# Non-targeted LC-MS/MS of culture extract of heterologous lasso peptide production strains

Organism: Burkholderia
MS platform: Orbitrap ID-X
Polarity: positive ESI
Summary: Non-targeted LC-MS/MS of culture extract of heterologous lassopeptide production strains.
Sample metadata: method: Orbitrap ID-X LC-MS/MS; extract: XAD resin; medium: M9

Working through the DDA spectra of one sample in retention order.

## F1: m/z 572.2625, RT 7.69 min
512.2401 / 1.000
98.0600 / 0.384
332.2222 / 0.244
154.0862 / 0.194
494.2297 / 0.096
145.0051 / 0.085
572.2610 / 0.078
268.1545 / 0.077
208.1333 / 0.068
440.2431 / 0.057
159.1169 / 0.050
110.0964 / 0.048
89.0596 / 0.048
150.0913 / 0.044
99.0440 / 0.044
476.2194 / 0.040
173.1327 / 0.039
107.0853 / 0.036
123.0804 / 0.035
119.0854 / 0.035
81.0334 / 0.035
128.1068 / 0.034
C28H43ClNO9+; most likely C28H42ClNO9 as [M+H]+. No structure assigned. Confidence 0.93.
Ranked candidates for C28H42ClNO9 [M+H]+: 0.56 Thailanstatin B, CC(=O)OC(C)C=CC(=O)NC1CC(C)C(CC=C(C)C=CC2OC(CC(=O)O)CC(O)(CCl)C2O)OC1C; 0.44 not listed
Assigned peaks: 89.0596 C4H9O2+; 98.0600 C5H8NO+; 99.0440 C5H7O2+; 110.0964 C7H12N+; 145.0051 C6H6ClO2+; 150.0913 C9H12NO+; 154.0862 C8H12NO2+; 159.1169 C12H15+; 208.1333 C12H18NO2+; 268.1545 C14H22NO4+; 332.2222 C20H30NO3+; 440.2431 C26H34NO5+; 476.2194 C26H35ClNO5+ loss of C2H8O4; 494.2297 C26H37ClNO6+ loss of C2H6O3; 512.2401 C26H39ClNO7+ loss of C2H4O2; 572.2610 C28H43ClNO9+ precursor

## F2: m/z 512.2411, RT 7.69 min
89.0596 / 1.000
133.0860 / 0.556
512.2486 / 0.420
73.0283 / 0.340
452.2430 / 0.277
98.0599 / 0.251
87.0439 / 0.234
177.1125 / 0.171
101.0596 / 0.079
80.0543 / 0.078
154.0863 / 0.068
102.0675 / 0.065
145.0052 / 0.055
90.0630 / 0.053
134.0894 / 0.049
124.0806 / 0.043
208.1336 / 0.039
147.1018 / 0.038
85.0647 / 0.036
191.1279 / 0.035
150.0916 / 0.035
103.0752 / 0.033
Composition C27H39KNO6+; not identified further. Another ion of the same compound would help confirm this. Confidence 0.90.
Assigned peaks: 73.0283 C3H5O2+; 87.0439 C4H7O2+; 98.0599 C5H8NO+; 101.0596 C5H9O2+; 145.0052 C7H6KO+; 154.0863 C8H12NO2+

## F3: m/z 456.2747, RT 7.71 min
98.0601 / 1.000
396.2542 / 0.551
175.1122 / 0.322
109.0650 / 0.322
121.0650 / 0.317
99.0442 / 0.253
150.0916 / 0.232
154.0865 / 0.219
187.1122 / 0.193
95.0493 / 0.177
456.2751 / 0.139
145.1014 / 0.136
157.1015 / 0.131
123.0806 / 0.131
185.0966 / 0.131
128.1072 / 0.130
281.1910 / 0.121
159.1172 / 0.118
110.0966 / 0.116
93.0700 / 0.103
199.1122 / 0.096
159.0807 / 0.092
Composition C27H38NO5+; not identified further. Confidence 1.00.
Assigned peaks: 93.0700 C7H9+; 95.0493 C6H7O+; 98.0601 C5H8NO+; 99.0442 C5H7O2+; 109.0650 C7H9O+; 110.0966 C7H12N+; 121.0650 C8H9O+; 123.0806 C8H11O+; 128.1072 C7H14NO+; 145.1014 C11H13+; 150.0916 C9H12NO+; 154.0865 C8H12NO2+; 157.1015 C12H13+; 159.0807 C11H11O+; 159.1172 C12H15+; 175.1122 C12H15O+; 185.0966 C13H13O+; 187.1122 C13H15O+; 199.1122 C14H15O+; 396.2542 C25H34NO3+ loss of C2H4O2; 456.2751 C27H38NO5+ precursor

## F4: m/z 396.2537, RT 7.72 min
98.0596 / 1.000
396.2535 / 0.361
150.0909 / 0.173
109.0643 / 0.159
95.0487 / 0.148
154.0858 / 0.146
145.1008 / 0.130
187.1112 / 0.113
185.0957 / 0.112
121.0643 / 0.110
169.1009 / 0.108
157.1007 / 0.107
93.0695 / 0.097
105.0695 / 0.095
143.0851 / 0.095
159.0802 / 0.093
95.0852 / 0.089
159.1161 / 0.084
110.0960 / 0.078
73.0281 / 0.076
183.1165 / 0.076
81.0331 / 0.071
Ion formula probably C25H34NO3+. May be an in-source fragment. Confidence 0.82. May be an in-source fragment of F3.
Assigned peaks: 73.0281 C3H5O2+; 81.0331 C5H5O+; 93.0695 C7H9+; 95.0487 C6H7O+; 95.0852 C7H11+; 98.0596 C5H8NO+; 105.0695 C8H9+; 109.0643 C7H9O+; 110.0960 C7H12N+; 121.0643 C8H9O+; 143.0851 C11H11+; 145.1008 C11H13+; 150.0909 C9H12NO+; 154.0858 C8H12NO2+; 157.1007 C12H13+; 159.0802 C11H11O+; 159.1161 C12H15+; 169.1009 C13H13+; 183.1165 C14H15+; 185.0957 C13H13O+; 187.1112 C13H15O+; 396.2535 C25H34NO3+ precursor

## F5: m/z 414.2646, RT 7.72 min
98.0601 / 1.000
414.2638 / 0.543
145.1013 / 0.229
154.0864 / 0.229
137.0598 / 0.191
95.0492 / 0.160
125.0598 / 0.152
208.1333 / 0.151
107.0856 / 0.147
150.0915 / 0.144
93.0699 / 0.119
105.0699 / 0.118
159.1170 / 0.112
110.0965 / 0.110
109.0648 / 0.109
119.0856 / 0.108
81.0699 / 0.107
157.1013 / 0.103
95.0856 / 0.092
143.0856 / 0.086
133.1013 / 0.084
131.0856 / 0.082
Composition C25H36NO4+; not identified further. Confidence 0.96.
Assigned peaks: 81.0699 C6H9+; 93.0699 C7H9+; 95.0492 C6H7O+; 95.0856 C7H11+; 98.0601 C5H8NO+; 105.0699 C8H9+; 107.0856 C8H11+; 109.0648 C7H9O+; 110.0965 C7H12N+; 119.0856 C9H11+; 125.0598 C7H9O2+; 131.0856 C10H11+; 137.0598 C8H9O2+; 143.0856 C11H11+; 145.1013 C11H13+; 150.0915 C9H12NO+; 154.0864 C8H12NO2+; 157.1013 C12H13+; 159.1170 C12H15+; 208.1333 C12H18NO2+; 414.2638 C25H36NO4+ precursor

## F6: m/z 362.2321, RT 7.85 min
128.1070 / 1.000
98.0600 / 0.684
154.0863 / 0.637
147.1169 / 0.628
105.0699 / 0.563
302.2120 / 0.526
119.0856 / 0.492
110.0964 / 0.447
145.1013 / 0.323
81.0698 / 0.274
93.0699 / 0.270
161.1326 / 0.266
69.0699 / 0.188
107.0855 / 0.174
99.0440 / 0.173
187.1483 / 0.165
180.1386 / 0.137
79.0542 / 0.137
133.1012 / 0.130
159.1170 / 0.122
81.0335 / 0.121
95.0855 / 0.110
Composition C21H32NO4+; not identified further. Confidence 1.00.
Assigned peaks: 69.0699 C5H9+; 79.0542 C6H7+; 81.0335 C5H5O+; 81.0698 C6H9+; 93.0699 C7H9+; 95.0855 C7H11+; 98.0600 C5H8NO+; 99.0440 C5H7O2+; 105.0699 C8H9+; 107.0855 C8H11+; 110.0964 C7H12N+; 119.0856 C9H11+; 128.1070 C7H14NO+; 145.1013 C11H13+; 147.1169 C11H15+; 154.0863 C8H12NO2+; 159.1170 C12H15+; 161.1326 C12H17+; 180.1386 C11H18NO+; 187.1483 C14H19+; 302.2120 C19H28NO2+ loss of C2H4O2

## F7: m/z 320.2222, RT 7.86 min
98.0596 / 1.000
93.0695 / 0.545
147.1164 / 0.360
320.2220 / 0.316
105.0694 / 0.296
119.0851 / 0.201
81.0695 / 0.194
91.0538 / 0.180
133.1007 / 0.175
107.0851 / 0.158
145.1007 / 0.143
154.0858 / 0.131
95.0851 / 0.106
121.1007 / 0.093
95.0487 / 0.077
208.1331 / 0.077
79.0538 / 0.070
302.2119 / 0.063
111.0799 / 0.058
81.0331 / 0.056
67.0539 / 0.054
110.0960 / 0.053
Composition C19H30NO3+; not identified further. Confidence 1.00.
Assigned peaks: 67.0539 C5H7+; 79.0538 C6H7+; 81.0331 C5H5O+; 81.0695 C6H9+; 91.0538 C7H7+; 93.0695 C7H9+; 95.0487 C6H7O+; 95.0851 C7H11+; 98.0596 C5H8NO+; 105.0694 C8H9+; 107.0851 C8H11+; 110.0960 C7H12N+; 111.0799 C7H11O+; 119.0851 C9H11+; 121.1007 C9H13+; 145.1007 C11H13+; 147.1164 C11H15+; 154.0858 C8H12NO2+; 208.1331 C12H18NO2+; 302.2119 C19H28NO2+ loss of H2O; 320.2220 C19H30NO3+ precursor

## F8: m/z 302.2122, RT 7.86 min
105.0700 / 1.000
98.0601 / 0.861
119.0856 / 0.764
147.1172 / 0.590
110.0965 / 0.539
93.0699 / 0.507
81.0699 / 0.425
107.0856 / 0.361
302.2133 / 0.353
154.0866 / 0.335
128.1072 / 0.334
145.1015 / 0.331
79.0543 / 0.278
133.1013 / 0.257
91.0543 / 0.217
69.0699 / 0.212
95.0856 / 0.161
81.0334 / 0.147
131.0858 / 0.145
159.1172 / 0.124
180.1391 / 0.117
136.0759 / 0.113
Composition C19H28NO2+; not identified further. Confidence 1.00. Co-elutes with F6, which gives this ion as a fragment: possibly formed in the source.
Assigned peaks: 69.0699 C5H9+; 79.0543 C6H7+; 81.0334 C5H5O+; 81.0699 C6H9+; 91.0543 C7H7+; 93.0699 C7H9+; 95.0856 C7H11+; 98.0601 C5H8NO+; 105.0700 C8H9+; 107.0856 C8H11+; 110.0965 C7H12N+; 119.0856 C9H11+; 128.1072 C7H14NO+; 131.0858 C10H11+; 136.0759 C8H10NO+; 145.1015 C11H13+; 147.1172 C11H15+; 154.0866 C8H12NO2+; 159.1172 C12H15+; 180.1391 C11H18NO+; 302.2133 C19H28NO2+ precursor

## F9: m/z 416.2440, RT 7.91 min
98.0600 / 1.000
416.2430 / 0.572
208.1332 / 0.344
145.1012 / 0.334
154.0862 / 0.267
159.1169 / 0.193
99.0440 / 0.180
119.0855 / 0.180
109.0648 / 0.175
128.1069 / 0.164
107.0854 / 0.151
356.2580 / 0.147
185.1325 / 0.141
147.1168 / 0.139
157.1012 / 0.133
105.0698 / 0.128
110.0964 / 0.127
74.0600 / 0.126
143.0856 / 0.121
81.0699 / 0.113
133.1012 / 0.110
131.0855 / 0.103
Ion formula probably C24H34NO5+. Confidence 0.80.
Assigned peaks: 74.0600 C3H8NO+; 81.0699 C6H9+; 98.0600 C5H8NO+; 99.0440 C5H7O2+; 105.0698 C8H9+; 107.0854 C8H11+; 109.0648 C7H9O+; 110.0964 C7H12N+; 119.0855 C9H11+; 128.1069 C7H14NO+; 131.0855 C10H11+; 143.0856 C11H11+; 145.1012 C11H13+; 147.1168 C11H15+; 154.0862 C8H12NO2+; 157.1012 C12H13+; 159.1169 C12H15+; 185.1325 C14H17+; 208.1332 C12H18NO2+; 416.2430 C24H34NO5+ precursor

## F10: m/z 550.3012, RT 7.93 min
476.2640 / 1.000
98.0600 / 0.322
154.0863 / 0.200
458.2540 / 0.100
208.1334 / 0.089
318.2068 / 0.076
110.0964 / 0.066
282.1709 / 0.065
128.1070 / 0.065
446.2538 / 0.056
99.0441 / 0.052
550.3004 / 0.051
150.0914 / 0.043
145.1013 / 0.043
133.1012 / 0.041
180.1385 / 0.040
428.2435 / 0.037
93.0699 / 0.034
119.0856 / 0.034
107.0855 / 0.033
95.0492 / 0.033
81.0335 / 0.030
Composition C29H44NO9+; not identified further. Confidence 1.00.
Assigned peaks: 98.0600 C5H8NO+; 99.0441 C5H7O2+; 110.0964 C7H12N+; 128.1070 C7H14NO+; 145.1013 C11H13+; 150.0914 C9H12NO+; 154.0863 C8H12NO2+; 180.1385 C11H18NO+; 208.1334 C12H18NO2+; 318.2068 C19H28NO3+; 446.2538 C25H36NO6+; 458.2540 C26H36NO6+ loss of C3H8O3; 476.2640 C26H38NO7+ loss of C3H6O2; 550.3004 C29H44NO9+ precursor

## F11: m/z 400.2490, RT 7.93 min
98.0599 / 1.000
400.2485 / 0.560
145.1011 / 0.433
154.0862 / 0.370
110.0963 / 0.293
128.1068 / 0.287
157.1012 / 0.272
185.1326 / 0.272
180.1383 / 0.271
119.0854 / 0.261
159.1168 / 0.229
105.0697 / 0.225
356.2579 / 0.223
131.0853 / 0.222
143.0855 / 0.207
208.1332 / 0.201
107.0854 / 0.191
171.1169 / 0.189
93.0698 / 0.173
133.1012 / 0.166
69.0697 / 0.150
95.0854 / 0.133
Composition C24H34NO4+; not identified further. Confidence 0.95.
Ranked candidates for C24H35NO5 [M+H-H2O]+: 0.13 CC(C=CC1CC(C)=CC(=O)O1)=CCC1OC(C)C(NC(=O)C=CC(C)O)CC1C (in silico); 0.07 CC(C=C=C1CC2(CCO1)CO2)=CCC1OC(C)C(NC(=O)C=CC(C)O)CC1C; 0.80 not listed
Assigned peaks: 69.0697 C5H9+; 93.0698 C7H9+; 95.0854 C7H11+; 98.0599 C5H8NO+; 105.0697 C8H9+; 107.0854 C8H11+; 110.0963 C7H12N+; 119.0854 C9H11+; 128.1068 C7H14NO+; 131.0853 C10H11+; 143.0855 C11H11+; 145.1011 C11H13+; 154.0862 C8H12NO2+; 157.1012 C12H13+; 159.1168 C12H15+; 171.1169 C13H15+; 180.1383 C11H18NO+; 185.1326 C14H17+; 208.1332 C12H18NO2+; 356.2579 C23H34NO2+ loss of CO2; 400.2485 C24H34NO4+ precursor

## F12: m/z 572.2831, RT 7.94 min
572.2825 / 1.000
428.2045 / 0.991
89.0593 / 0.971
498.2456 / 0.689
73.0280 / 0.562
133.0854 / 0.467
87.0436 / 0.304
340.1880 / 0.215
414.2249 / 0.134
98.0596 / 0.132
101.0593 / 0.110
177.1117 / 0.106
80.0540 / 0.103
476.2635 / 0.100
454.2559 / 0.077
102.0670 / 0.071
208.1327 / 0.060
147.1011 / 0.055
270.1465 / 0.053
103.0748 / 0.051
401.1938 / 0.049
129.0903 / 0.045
C29H43NNaO9+; most likely C29H43NO9 as [M+Na]+. No structure assigned. Likely class: Organooxygen compounds. Confidence 0.98.
Assigned peaks: 73.0280 C3H5O2+; 87.0436 C4H7O2+; 89.0593 C4H9O2+; 98.0596 C5H8NO+; 101.0593 C5H9O2+; 103.0748 C5H11O2+; 129.0903 C7H13O2+; 147.1011 C7H15O3+; 177.1117 C8H17O4+; 208.1327 C12H18NO2+; 270.1465 C15H21NNaO2+; 340.1880 C19H27NNaO3+; 401.1938 C21H30NaO6+; 414.2249 C22H33NNaO5+; 428.2045 C22H31NNaO6+; 454.2559 C25H37NNaO5+; 476.2635 C26H38NO7+ loss of C3H5NaO2; 498.2456 C26H37NNaO7+ loss of C3H6O2; 572.2825 C29H43NNaO9+ precursor

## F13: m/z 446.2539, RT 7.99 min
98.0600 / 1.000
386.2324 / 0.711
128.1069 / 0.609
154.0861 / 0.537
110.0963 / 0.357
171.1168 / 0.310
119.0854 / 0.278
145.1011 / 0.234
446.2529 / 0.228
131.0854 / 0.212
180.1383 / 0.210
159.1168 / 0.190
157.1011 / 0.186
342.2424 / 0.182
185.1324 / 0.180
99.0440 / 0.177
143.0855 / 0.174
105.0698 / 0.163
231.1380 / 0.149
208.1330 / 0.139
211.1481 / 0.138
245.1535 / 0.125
Composition C25H36NO6+; not identified further. Confidence 1.00.
Assigned peaks: 98.0600 C5H8NO+; 99.0440 C5H7O2+; 105.0698 C8H9+; 110.0963 C7H12N+; 119.0854 C9H11+; 128.1069 C7H14NO+; 131.0854 C10H11+; 143.0855 C11H11+; 145.1011 C11H13+; 154.0861 C8H12NO2+; 157.1011 C12H13+; 159.1168 C12H15+; 171.1168 C13H15+; 180.1383 C11H18NO+; 185.1324 C14H17+; 208.1330 C12H18NO2+; 211.1481 C16H19+; 231.1380 C15H19O2+; 245.1535 C16H21O2+; 342.2424 C22H32NO2+; 386.2324 C23H32NO4+ loss of C2H4O2; 446.2529 C25H36NO6+ precursor

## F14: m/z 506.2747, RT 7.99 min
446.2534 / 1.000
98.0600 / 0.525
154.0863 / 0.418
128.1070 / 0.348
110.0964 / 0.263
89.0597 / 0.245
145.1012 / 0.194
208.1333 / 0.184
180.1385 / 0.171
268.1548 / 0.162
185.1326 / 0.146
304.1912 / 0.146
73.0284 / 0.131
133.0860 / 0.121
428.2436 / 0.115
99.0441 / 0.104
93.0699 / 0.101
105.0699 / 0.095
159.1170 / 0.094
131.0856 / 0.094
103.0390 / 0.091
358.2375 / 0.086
C27H40NO8+; most likely C27H39NO8 as [M+H]+. No structure assigned. Confidence 0.80.
Assigned peaks: 73.0284 C3H5O2+; 93.0699 C7H9+; 98.0600 C5H8NO+; 99.0441 C5H7O2+; 103.0390 C4H7O3+; 105.0699 C8H9+; 110.0964 C7H12N+; 128.1070 C7H14NO+; 131.0856 C10H11+; 145.1012 C11H13+; 154.0863 C8H12NO2+; 159.1170 C12H15+; 180.1385 C11H18NO+; 185.1326 C14H17+; 208.1333 C12H18NO2+; 268.1548 C14H22NO4+; 304.1912 C18H26NO3+; 358.2375 C22H32NO3+; 428.2436 C25H34NO5+ loss of C2H6O3; 446.2534 C25H36NO6+ loss of C2H4O2

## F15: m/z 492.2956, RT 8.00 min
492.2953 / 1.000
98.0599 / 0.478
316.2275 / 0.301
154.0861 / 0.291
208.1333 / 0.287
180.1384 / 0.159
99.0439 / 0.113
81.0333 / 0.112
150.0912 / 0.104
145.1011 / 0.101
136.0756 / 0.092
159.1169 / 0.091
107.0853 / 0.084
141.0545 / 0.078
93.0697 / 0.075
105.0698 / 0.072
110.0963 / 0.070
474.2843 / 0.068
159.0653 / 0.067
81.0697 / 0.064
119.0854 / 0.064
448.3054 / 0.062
Composition C27H42NO7+; not identified further. Confidence 1.00.
Assigned peaks: 81.0333 C5H5O+; 81.0697 C6H9+; 93.0697 C7H9+; 98.0599 C5H8NO+; 99.0439 C5H7O2+; 105.0698 C8H9+; 107.0853 C8H11+; 110.0963 C7H12N+; 119.0854 C9H11+; 136.0756 C8H10NO+; 141.0545 C7H9O3+; 145.1011 C11H13+; 150.0912 C9H12NO+; 154.0861 C8H12NO2+; 159.0653 C7H11O4+; 159.1169 C12H15+; 180.1384 C11H18NO+; 208.1333 C12H18NO2+; 316.2275 C20H30NO2+; 448.3054 C26H42NO5+ loss of CO2; 474.2843 C27H40NO6+ loss of H2O; 492.2953 C27H42NO7+ precursor

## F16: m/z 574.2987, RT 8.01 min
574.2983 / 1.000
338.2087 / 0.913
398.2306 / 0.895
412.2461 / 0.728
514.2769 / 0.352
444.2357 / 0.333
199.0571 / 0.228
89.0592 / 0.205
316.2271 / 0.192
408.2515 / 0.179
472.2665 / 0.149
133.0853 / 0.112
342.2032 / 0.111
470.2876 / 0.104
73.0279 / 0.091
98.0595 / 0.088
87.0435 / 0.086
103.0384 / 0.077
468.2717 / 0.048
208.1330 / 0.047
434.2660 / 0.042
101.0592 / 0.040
C29H45NNaO9+; most likely C29H45NO9 as [M+Na]+. No structure assigned. Confidence 0.99.
Assigned peaks: 73.0279 C3H5O2+; 87.0435 C4H7O2+; 89.0592 C4H9O2+; 98.0595 C5H8NO+; 101.0592 C5H9O2+; 103.0384 C4H7O3+; 199.0571 C7H12NaO5+; 208.1330 C12H18NO2+; 316.2271 C20H30NO2+; 338.2087 C20H29NNaO2+; 342.2032 C19H29NNaO3+; 398.2306 C22H33NNaO4+; 408.2515 C24H35NNaO3+; 412.2461 C23H35NNaO4+; 434.2660 C26H37NNaO3+; 444.2357 C23H35NNaO6+; 468.2717 C26H39NNaO5+; 470.2876 C26H41NNaO5+; 472.2665 C25H39NNaO6+; 514.2769 C27H41NNaO7+ loss of C2H4O2; 574.2983 C29H45NNaO9+ precursor

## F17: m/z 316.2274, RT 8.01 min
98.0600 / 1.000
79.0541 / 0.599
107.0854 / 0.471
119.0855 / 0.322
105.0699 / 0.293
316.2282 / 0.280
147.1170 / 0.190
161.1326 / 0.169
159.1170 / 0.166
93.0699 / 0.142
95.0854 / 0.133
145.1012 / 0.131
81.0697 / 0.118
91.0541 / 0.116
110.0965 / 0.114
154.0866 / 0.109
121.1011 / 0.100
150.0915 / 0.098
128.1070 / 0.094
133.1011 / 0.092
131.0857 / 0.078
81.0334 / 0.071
Composition C20H30NO2+; not identified further. Confidence 1.00.
Assigned peaks: 79.0541 C6H7+; 81.0334 C5H5O+; 81.0697 C6H9+; 91.0541 C7H7+; 93.0699 C7H9+; 95.0854 C7H11+; 98.0600 C5H8NO+; 105.0699 C8H9+; 107.0854 C8H11+; 110.0965 C7H12N+; 119.0855 C9H11+; 121.1011 C9H13+; 128.1070 C7H14NO+; 131.0857 C10H11+; 145.1012 C11H13+; 147.1170 C11H15+; 150.0915 C9H12NO+; 154.0866 C8H12NO2+; 159.1170 C12H15+; 161.1326 C12H17+; 316.2282 C20H30NO2+ precursor

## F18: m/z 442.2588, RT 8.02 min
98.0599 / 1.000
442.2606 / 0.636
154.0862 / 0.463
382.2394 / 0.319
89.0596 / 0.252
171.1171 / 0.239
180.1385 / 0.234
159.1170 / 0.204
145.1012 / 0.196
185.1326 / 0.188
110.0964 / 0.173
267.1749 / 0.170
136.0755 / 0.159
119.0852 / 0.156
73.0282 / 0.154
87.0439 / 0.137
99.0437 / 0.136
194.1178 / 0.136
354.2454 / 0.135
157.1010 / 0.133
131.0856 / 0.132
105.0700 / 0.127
Composition C26H36NO5+; not identified further. Confidence 0.98.
Assigned peaks: 73.0282 C3H5O2+; 87.0439 C4H7O2+; 98.0599 C5H8NO+; 99.0437 C5H7O2+; 105.0700 C8H9+; 110.0964 C7H12N+; 119.0852 C9H11+; 131.0856 C10H11+; 136.0755 C8H10NO+; 145.1012 C11H13+; 154.0862 C8H12NO2+; 157.1010 C12H13+; 159.1170 C12H15+; 171.1171 C13H15+; 180.1385 C11H18NO+; 185.1326 C14H17+; 194.1178 C11H16NO2+; 267.1749 C19H23O+; 442.2606 C26H36NO5+ precursor

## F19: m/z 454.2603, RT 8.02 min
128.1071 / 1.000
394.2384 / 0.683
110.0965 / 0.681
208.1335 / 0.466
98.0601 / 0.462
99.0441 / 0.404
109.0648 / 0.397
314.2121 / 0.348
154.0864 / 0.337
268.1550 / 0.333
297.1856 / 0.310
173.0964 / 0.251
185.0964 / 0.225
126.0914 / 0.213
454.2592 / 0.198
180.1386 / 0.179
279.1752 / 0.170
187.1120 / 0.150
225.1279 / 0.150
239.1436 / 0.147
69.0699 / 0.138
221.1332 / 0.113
Composition C27H36NO5+; not identified further. Confidence 0.99.
Assigned peaks: 69.0699 C5H9+; 98.0601 C5H8NO+; 99.0441 C5H7O2+; 109.0648 C7H9O+; 110.0965 C7H12N+; 126.0914 C7H12NO+; 128.1071 C7H14NO+; 154.0864 C8H12NO2+; 173.0964 C12H13O+; 180.1386 C11H18NO+; 185.0964 C13H13O+; 187.1120 C13H15O+; 208.1335 C12H18NO2+; 221.1332 C17H17+; 225.1279 C16H17O+; 239.1436 C17H19O+; 268.1550 C14H22NO4+; 297.1856 C20H25O2+; 314.2121 C20H28NO2+; 394.2384 C25H32NO3+ loss of C2H4O2; 454.2592 C27H36NO5+ precursor

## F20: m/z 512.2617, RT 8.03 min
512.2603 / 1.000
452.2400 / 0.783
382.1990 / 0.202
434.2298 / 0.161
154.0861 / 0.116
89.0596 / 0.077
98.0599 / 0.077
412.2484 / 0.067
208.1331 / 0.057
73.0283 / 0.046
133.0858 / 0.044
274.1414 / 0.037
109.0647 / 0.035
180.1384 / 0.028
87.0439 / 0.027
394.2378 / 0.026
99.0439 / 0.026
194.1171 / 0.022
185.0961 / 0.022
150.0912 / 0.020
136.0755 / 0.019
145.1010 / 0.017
C27H39NNaO7+; most likely C27H39NO7 as [M+Na]+. No structure assigned. Confidence 0.98.
Ranked candidates for C27H39NO7 [M+Na]+: 0.21 C=C1CC2(CO2)C(O)C(C=CC(C)=CCC2OC(C)C(NC(=O)C=CC(C)OC(C)=O)CC2C)O1; 0.04 CC(=O)OC(C)C=CC(=O)NC1CCC(CC=C(C)C=CC2OC3(CC3)CC3(CO3)C2O)OC1C; 0.03 CC(=O)OC(C)C=CC(=O)NC1CC(C)C(C(O)C=C(C)C=CC2CC3(C=C(C)O2)CO3)OC1C (in silico); 0.03 CC(=O)OC(C)C=CC(=O)NC1CC(C)C(CC=C(C)C=CC2CC3(CO3)CC3(CO3)O2)OC1C (in silico); 0.69 not listed
Assigned peaks: 73.0283 C3H5O2+; 98.0599 C5H8NO+; 109.0647 C7H9O+; 154.0861 C8H12NO2+; 208.1331 C12H18NO2+; 274.1414 C14H21NNaO3+; 382.1990 C21H29NNaO4+; 412.2484 C25H34NO4+; 434.2298 C25H33NNaO4+ loss of C2H6O3; 452.2400 C25H35NNaO5+ loss of C2H4O2; 512.2603 C27H39NNaO7+ precursor

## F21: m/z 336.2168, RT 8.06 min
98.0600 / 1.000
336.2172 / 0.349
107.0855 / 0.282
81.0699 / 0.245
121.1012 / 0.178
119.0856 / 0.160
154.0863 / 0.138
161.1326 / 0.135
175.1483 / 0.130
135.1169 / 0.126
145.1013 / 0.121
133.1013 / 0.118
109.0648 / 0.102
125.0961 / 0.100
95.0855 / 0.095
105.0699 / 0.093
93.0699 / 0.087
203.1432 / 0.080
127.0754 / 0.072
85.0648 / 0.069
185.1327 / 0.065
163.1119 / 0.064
Composition C19H30NO4+; not identified further. Confidence 0.98.
Assigned peaks: 81.0699 C6H9+; 85.0648 C5H9O+; 93.0699 C7H9+; 95.0855 C7H11+; 98.0600 C5H8NO+; 105.0699 C8H9+; 107.0855 C8H11+; 109.0648 C7H9O+; 119.0856 C9H11+; 121.1012 C9H13+; 125.0961 C8H13O+; 127.0754 C7H11O2+; 135.1169 C10H15+; 145.1013 C11H13+; 154.0863 C8H12NO2+; 161.1326 C12H17+; 163.1119 C11H15O+; 175.1483 C13H19+; 185.1327 C14H17+; 203.1432 C14H19O+; 336.2172 C19H30NO4+ precursor

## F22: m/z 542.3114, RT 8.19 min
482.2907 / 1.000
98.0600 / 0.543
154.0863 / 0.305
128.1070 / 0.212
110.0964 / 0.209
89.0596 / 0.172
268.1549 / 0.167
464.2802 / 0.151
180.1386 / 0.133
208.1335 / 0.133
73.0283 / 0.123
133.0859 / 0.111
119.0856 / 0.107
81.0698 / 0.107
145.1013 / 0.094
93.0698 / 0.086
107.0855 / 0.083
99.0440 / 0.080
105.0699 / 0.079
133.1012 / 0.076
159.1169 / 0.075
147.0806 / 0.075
Composition C31H44NO7+; not identified further. Confidence 0.97.
Assigned peaks: 73.0283 C3H5O2+; 81.0698 C6H9+; 93.0698 C7H9+; 98.0600 C5H8NO+; 99.0440 C5H7O2+; 105.0699 C8H9+; 107.0855 C8H11+; 110.0964 C7H12N+; 119.0856 C9H11+; 128.1070 C7H14NO+; 145.1013 C11H13+; 147.0806 C10H11O+; 154.0863 C8H12NO2+; 159.1169 C12H15+; 180.1386 C11H18NO+; 208.1335 C12H18NO2+; 268.1549 C14H22NO4+; 464.2802 C29H38NO4+ loss of C2H6O3; 482.2907 C29H40NO5+ loss of C2H4O2

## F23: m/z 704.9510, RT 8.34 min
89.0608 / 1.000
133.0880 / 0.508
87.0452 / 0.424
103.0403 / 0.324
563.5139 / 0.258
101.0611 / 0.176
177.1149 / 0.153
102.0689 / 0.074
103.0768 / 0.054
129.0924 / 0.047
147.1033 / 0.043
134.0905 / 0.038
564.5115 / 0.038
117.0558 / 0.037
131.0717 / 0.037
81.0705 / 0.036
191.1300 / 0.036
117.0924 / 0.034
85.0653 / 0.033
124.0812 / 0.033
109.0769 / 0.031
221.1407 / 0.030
Unassigned.

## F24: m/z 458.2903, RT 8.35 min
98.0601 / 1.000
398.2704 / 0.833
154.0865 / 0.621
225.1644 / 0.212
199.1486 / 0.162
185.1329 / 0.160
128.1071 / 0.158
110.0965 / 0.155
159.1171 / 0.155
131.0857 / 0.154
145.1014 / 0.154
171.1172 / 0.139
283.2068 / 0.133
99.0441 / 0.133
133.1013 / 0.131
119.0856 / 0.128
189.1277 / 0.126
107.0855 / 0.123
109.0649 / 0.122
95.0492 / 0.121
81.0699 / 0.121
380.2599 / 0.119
Composition C27H40NO5+; not identified further. Confidence 1.00.
Assigned peaks: 81.0699 C6H9+; 95.0492 C6H7O+; 98.0601 C5H8NO+; 99.0441 C5H7O2+; 107.0855 C8H11+; 109.0649 C7H9O+; 110.0965 C7H12N+; 119.0856 C9H11+; 128.1071 C7H14NO+; 131.0857 C10H11+; 145.1014 C11H13+; 154.0865 C8H12NO2+; 159.1171 C12H15+; 171.1172 C13H15+; 185.1329 C14H17+; 189.1277 C13H17O+; 199.1486 C15H19+; 225.1644 C17H21+

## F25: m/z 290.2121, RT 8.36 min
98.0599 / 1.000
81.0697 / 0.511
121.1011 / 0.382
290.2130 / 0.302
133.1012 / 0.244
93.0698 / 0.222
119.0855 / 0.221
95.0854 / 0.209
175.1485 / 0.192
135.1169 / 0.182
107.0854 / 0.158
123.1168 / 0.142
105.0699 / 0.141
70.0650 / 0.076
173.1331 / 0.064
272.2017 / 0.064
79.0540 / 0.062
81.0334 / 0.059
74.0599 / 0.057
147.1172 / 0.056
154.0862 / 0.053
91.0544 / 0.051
Composition C18H28NO2+; not identified further. Confidence 0.98.
Assigned peaks: 70.0650 C4H8N+; 74.0599 C3H8NO+; 79.0540 C6H7+; 81.0334 C5H5O+; 81.0697 C6H9+; 91.0544 C7H7+; 93.0698 C7H9+; 95.0854 C7H11+; 98.0599 C5H8NO+; 105.0699 C8H9+; 107.0854 C8H11+; 119.0855 C9H11+; 121.1011 C9H13+; 123.1168 C9H15+; 135.1169 C10H15+; 147.1172 C11H15+; 154.0862 C8H12NO2+; 173.1331 C13H17+; 175.1485 C13H19+; 290.2130 C18H28NO2+ precursor
